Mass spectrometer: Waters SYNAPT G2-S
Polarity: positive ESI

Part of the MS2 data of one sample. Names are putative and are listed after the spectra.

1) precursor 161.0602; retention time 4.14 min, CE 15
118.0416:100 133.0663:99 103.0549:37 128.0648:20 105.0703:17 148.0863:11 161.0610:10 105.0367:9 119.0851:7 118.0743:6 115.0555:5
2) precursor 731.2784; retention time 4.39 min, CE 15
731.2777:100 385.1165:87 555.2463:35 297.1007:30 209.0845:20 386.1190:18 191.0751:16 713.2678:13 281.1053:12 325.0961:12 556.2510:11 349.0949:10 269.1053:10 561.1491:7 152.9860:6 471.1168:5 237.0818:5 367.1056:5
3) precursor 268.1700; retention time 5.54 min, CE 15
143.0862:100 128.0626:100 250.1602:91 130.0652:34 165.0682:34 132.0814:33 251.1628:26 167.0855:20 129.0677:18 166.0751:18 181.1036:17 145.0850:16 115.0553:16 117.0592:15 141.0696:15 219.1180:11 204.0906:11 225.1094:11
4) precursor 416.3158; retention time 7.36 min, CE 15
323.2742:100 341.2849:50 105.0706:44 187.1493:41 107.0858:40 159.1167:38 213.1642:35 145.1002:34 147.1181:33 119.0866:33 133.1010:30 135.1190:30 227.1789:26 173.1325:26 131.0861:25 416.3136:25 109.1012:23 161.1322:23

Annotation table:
1 (161.0602): Composition C10H9O2+; not identified further.
Annotated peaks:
103.0549 = C8H7+ (loss of C2H2O2)
105.0703 = C8H9+ (loss of C2O2)
115.0555 = C9H7+ (loss of CH2O2)
133.0663 = C9H9O+ (loss of CO)
161.0610 = C10H9O2+ precursor
2 (731.2784): Ion C35H41F2N4O11+; neutral C35H40F2N4O11, RDBE 17; structure open.
Annotated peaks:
191.0751 = C6H9F2N4O+
561.1491 = C26H26FN2O11+
713.2678 = C35H39F2N4O10+ (loss of H2O)
731.2777 = C35H41F2N4O11+ precursor
3 (268.1700): Likely formula C18H21NO ([M+H]+, ion C18H22NO+).
Annotated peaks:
115.0553 = C9H7+
130.0652 = C9H8N+
132.0814 = C9H10N+
141.0696 = C11H9+
143.0862 = C11H11+
167.0855 = C13H11+
219.1180 = C17H15+ (loss of CH7NO)
250.1602 = C18H20N+ (loss of H2O)
Structure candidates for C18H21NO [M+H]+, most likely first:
43% Azacyclonol, OC(c1ccccc1)(c1ccccc1)C1CCNCC1
19% Pipradrol, OC(c1ccccc1)(c1ccccc1)C1CCCCN1
38% other
4 (416.3158): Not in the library, but it fragments like FA 20:4 amide of glycine offset by +54.0470 = +C4H6. Formula C26H41NO3, [M+H]+. The formula is firmer than the structure.
Annotated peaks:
105.0706 = C8H9+
107.0858 = C8H11+
109.1012 = C8H13+
119.0866 = C9H11+
131.0861 = C10H11+
133.1010 = C10H13+
145.1002 = C11H13+
147.1181 = C11H15+
159.1167 = C12H15+
161.1322 = C12H17+
173.1325 = C13H17+
187.1493 = C14H19+
213.1642 = C16H21+
227.1789 = C17H23+
323.2742 = C24H35+ (loss of C2H7NO3)
341.2849 = C24H37O+ (loss of C2H5NO2)
416.3136 = C26H42NO3+ precursor
